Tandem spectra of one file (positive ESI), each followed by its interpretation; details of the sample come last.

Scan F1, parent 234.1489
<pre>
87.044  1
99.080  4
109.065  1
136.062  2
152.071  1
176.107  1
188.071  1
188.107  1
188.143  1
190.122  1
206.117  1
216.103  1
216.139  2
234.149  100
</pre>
Composition C14H20NO2+; not identified further. It comes off at 2.4 min.
Fragment ions: 234.149 C14H20NO2+ (precursor); 216.139 C14H18NO+ (H2O lost); 188.143 C13H18N+ (CH2O2 lost); 188.107 C12H14NO+ (C2H6O lost); 176.107 C11H14NO+ (C3H6O lost); 152.071 C8H10NO2+ (C6H10 lost); 109.065 C7H9O+; 99.080 C6H11O+; 87.044 C4H7O2+

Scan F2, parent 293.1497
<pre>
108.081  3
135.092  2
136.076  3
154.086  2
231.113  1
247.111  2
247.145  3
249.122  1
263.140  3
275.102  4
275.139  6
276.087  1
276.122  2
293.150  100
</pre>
Composition C15H21N2O4+; not identified further. It comes off at 2.4 min.
Fragment ions: 293.150 C15H21N2O4+ (precursor); 275.139 C15H19N2O3+ (H2O lost); 263.140 C14H19N2O3+ (CH2O lost); 247.145 C14H19N2O2+ (CH2O2 lost); 231.113 C13H15N2O2+ (C2H6O2 lost); 154.086 C8H12NO2+; 136.076 C8H10NO+; 135.092 C8H11N2+; 108.081 C7H10N+

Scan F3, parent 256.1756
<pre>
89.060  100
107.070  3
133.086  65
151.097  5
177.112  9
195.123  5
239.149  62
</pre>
C10H22O6, seen as [M+NH4]+; assigned to pentaethylene glycol, OCCOCCOCCOCCOCCO. Class: Organooxygen compounds. It comes off at 2.5 min.
Fragment ions: 239.149 C10H23O6+ (NH3 lost); 195.123 C8H19O5+ (C2H7NO lost); 177.112 C8H17O4+ (C2H9NO2 lost); 151.097 C6H15O4+; 133.086 C6H13O3+; 89.060 C4H9O2+
Structure candidates for C10H22O6 [M+NH4]+, most likely first: pentaethylene glycol, OCCOCCOCCOCCOCCO (0.91); none of these (0.09)

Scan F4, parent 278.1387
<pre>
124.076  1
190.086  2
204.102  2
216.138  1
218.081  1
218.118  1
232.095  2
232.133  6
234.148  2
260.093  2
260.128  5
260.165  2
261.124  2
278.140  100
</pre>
Composition C15H20NO4+; not identified further. It comes off at 2.5 min.
Fragment ions: 278.140 C15H20NO4+ (precursor); 260.128 C15H18NO3+ (H2O lost); 232.133 C14H18NO2+ (CH2O2 lost); 218.118 C13H16NO2+ (C2H4O2 lost); 218.081 C12H12NO3+ (C3H8O lost); 216.138 C14H18NO+ (CH2O3 lost); 204.102 C12H14NO2+ (C3H6O2 lost); 190.086 C11H12NO2+ (C4H8O2 lost); 124.076 C7H10NO+

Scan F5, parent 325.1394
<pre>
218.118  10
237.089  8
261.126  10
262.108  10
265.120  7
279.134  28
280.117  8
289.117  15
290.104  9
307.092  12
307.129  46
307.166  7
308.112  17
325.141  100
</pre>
Composition C15H21N2O6+; not identified further. It comes off at 2.5 min.
Fragment ions: 325.141 C15H21N2O6+ (precursor); 307.129 C15H19N2O5+ (H2O lost); 279.134 C14H19N2O4+ (CH2O2 lost); 262.108 C14H16NO4+ (CH5NO2 lost); 218.118 C13H16NO2+

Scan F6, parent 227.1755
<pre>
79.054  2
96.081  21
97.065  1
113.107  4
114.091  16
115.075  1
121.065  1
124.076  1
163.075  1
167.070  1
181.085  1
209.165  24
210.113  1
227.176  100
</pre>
Composition C12H23N2O2+; not identified further. It comes off at 2.5 min.
Fragment ions: 227.176 C12H23N2O2+ (precursor); 209.165 C12H21N2O+ (H2O lost); 115.075 C6H11O2+; 114.091 C6H12NO+; 113.107 C6H13N2+; 97.065 C6H9O+; 96.081 C6H10N+; 79.054 C6H7+

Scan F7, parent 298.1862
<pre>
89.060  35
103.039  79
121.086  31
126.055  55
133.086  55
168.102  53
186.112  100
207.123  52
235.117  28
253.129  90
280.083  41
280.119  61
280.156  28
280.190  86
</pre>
Composition C12H28NO7+; not identified further. It comes off at 2.5 min.
Fragment ions: 253.129 C10H21O7+ (C2H7N lost); 235.117 C10H19O6+ (C2H9NO lost); 207.123 C9H19O5+ (C3H9NO2 lost); 186.112 C9H16NO3+; 168.102 C9H14NO2+; 133.086 C6H13O3+; 121.086 C5H13O3+; 103.039 C4H7O3+; 89.060 C4H9O2+

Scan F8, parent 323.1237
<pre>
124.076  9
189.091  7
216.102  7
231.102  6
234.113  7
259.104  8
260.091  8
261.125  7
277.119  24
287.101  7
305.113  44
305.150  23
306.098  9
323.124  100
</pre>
Composition C15H19N2O6+; not identified further. It comes off at 2.5 min.
Fragment ions: 323.124 C15H19N2O6+ (precursor); 306.098 C15H16NO6+ (NH3 lost); 305.113 C15H17N2O5+ (H2O lost); 277.119 C14H17N2O4+ (CH2O2 lost); 260.091 C14H14NO4+ (CH5NO2 lost); 234.113 C13H16NO3+ (C2H3NO3 lost); 231.102 C14H15O3+ (CH4N2O3 lost); 216.102 C13H14NO2+; 189.091 C12H13O2+; 124.076 C7H10NO+

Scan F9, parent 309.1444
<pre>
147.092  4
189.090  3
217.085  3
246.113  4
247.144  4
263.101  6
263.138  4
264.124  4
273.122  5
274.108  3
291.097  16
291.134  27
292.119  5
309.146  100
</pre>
Composition C15H21N2O5+; not identified further. It comes off at 2.6 min.
Fragment ions: 309.146 C15H21N2O5+ (precursor); 291.134 C15H19N2O4+ (H2O lost); 274.108 C15H16NO4+ (H2O + NH3 lost); 264.124 C14H18NO4+ (CH3NO lost); 247.144 C14H19N2O2+ (CH2O3 lost); 246.113 C14H16NO3+ (CH5NO2 lost); 189.090 C12H13O2+; 147.092 C9H11N2+

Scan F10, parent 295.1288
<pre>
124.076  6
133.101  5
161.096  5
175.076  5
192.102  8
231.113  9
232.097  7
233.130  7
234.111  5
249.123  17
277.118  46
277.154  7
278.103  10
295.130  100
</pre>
Composition C14H19N2O5+; not identified further. It comes off at 2.6 min.
Fragment ions: 295.130 C14H19N2O5+ (precursor); 278.103 C14H16NO5+ (NH3 lost); 277.118 C14H17N2O4+ (H2O lost); 249.123 C13H17N2O3+ (CH2O2 lost); 232.097 C13H14NO3+ (CH5NO2 lost); 231.113 C13H15N2O2+ (CH2O2 + H2O lost); 192.102 C11H14NO2+; 175.076 C11H11O2+; 161.096 C11H13O+; 133.101 C10H13+; 124.076 C7H10NO+

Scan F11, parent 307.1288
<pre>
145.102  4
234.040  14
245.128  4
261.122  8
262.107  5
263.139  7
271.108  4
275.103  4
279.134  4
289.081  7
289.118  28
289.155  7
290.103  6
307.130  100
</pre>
Composition C15H19N2O5+; not identified further. It comes off at 2.6 min.
Fragment ions: 307.130 C15H19N2O5+ (precursor); 290.103 C15H16NO5+ (NH3 lost); 289.118 C15H17N2O4+ (H2O lost); 279.134 C14H19N2O4+ (CO lost); 275.103 C14H15N2O4+ (CH4O lost); 271.108 C15H15N2O3+ (2 H2O lost); 263.139 C14H19N2O3+ (CO2 lost); 245.128 C14H17N2O2+ (CH2O3 lost); 234.040 C11H8NO5+ (C4H11N lost); 145.102 C11H13+

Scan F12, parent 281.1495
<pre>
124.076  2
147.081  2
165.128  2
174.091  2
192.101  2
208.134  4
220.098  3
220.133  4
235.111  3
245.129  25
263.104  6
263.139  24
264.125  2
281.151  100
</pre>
Composition C14H21N2O4+; not identified further. It comes off at 2.6 min.
Fragment ions: 281.151 C14H21N2O4+ (precursor); 263.139 C14H19N2O3+ (H2O lost); 245.129 C14H17N2O2+ (2 H2O lost); 220.133 C13H18NO2+ (CH3NO2 lost); 208.134 C12H18NO2+ (C2H3NO2 lost); 174.091 C11H12NO+; 165.128 C11H17O+; 147.081 C10H11O+; 124.076 C7H10NO+
Structure candidates for C14H20N2O4 [M+H]+, most likely first: NCCCC(NC(Cc1ccccc1)C(=O)O)C(=O)O (0.15); 2,5-bis(propylamino)terephthalic acid, CCCNc1cc(C(=O)O)c(NCCC)cc1C(=O)O (0.09); none of these (0.76)

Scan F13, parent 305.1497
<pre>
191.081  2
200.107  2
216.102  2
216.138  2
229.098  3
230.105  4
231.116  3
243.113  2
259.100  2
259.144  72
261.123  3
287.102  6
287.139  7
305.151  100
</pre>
Composition C16H21N2O4+; not identified further. It comes off at 2.6 min.
Fragment ions: 305.151 C16H21N2O4+ (precursor); 287.139 C16H19N2O3+ (H2O lost); 261.123 C14H17N2O3+ (C2H4O lost); 259.144 C15H19N2O2+ (CH2O2 lost)

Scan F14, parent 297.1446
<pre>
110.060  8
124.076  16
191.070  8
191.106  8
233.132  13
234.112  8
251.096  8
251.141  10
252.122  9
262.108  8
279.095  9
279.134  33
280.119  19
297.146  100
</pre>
Composition C14H21N2O5+; not identified further. It comes off at 2.8 min.
Fragment ions: 297.146 C14H21N2O5+ (precursor); 280.119 C14H18NO5+ (NH3 lost); 279.134 C14H19N2O4+ (H2O lost); 262.108 C14H16NO4+ (H2O + NH3 lost); 252.122 C13H18NO4+ (CH3NO lost); 234.112 C13H16NO3+ (CH5NO2 lost); 191.106 C12H15O2+; 191.070 C11H11O3+; 124.076 C7H10NO+; 110.060 C6H8NO+

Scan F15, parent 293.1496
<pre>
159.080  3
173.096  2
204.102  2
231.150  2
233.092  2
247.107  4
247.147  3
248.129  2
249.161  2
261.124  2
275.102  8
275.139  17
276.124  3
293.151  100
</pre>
Composition C15H21N2O4+; not identified further. It comes off at 2.8 min.
Fragment ions: 293.151 C15H21N2O4+ (precursor); 276.124 C15H18NO4+ (NH3 lost); 275.139 C15H19N2O3+ (H2O lost); 261.124 C14H17N2O3+ (CH4O lost); 248.129 C14H18NO3+ (CH3NO lost); 233.092 C12H13N2O3+ (C3H8O lost); 231.150 C14H19N2O+ (CH2O3 lost); 204.102 C12H14NO2+ (C3H7NO2 lost); 173.096 C12H13O+; 159.080 C11H11O+

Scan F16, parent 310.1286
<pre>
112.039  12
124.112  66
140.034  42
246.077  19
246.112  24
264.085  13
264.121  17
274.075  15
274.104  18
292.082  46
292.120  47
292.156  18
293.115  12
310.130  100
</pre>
Composition C15H20NO6+; not identified further. It comes off at 2.9 min.
Fragment ions: 310.130 C15H20NO6+ (precursor); 246.112 C14H16NO3+ (CH2O2 + H2O lost); 246.077 C13H12NO4+ (C2H8O2 lost); 140.034 C6H6NO3+; 124.112 C8H14N+; 112.039 C5H6NO2+

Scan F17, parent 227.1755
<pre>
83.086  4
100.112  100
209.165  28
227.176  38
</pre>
Composition C12H23N2O2+; not identified further. It comes off at 2.9 min.
Fragment ions: 227.176 C12H23N2O2+ (precursor); 209.165 C12H21N2O+ (H2O lost); 100.112 C6H14N+; 83.086 C6H11+

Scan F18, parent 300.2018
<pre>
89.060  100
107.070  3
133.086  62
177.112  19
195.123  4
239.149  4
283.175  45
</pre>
C12H26O7, seen as [M+NH4]+; assigned to Hexaethylene glycol, OCCOCCOCCOCCOCCOCCO. Class: Organooxygen compounds. It comes off at 3.0 min.
Fragment ions: 283.175 C12H27O7+ (NH3 lost); 133.086 C6H13O3+; 89.060 C4H9O2+
Structure candidates for C12H26O7 [M+NH4]+, most likely first: Hexaethylene glycol, OCCOCCOCCOCCOCCOCCO (0.95); none of these (0.05)

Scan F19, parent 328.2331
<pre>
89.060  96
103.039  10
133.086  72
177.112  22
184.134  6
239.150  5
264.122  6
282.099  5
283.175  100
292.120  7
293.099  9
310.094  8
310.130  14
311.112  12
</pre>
Ion C14H34NO7+, likely [M+NH4]+ of C14H30O7; structure open. Class: Organooxygen compounds. It comes off at 3.0 min.
Fragment ions: 283.175 C12H27O7+ (C2H7N lost); 177.112 C8H17O4+; 133.086 C6H13O3+; 103.039 C4H7O3+; 89.060 C4H9O2+

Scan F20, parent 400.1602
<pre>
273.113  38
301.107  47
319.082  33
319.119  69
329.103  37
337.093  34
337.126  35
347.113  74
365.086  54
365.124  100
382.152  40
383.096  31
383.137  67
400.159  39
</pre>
Ion C18H26NO9+, likely [M+NH4]+ of C18H22O9; structure open. It comes off at 3.0 min.
Fragment ions: 400.159 C18H26NO9+ (precursor); 365.124 C18H21O8+ (H2O + NH3 lost); 347.113 C18H19O7+ (2 H2O + NH3 lost); 337.093 C16H17O8+ (C2H9NO lost); 329.103 C18H17O6+ (H9NO3 lost); 319.119 C17H19O6+ (CH7NO3 lost); 319.082 C16H15O7+ (C2H11NO2 lost); 301.107 C17H17O5+ (CH9NO4 lost); 273.113 C16H17O4+

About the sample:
Source given for the study: environmental samples
Instrument: Q Exactive
Material: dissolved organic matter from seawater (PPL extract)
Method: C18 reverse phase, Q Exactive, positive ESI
Extract: solid phase extraction (PPL), methanol
Project: Lab ETNP 2017 and 2018
Accession: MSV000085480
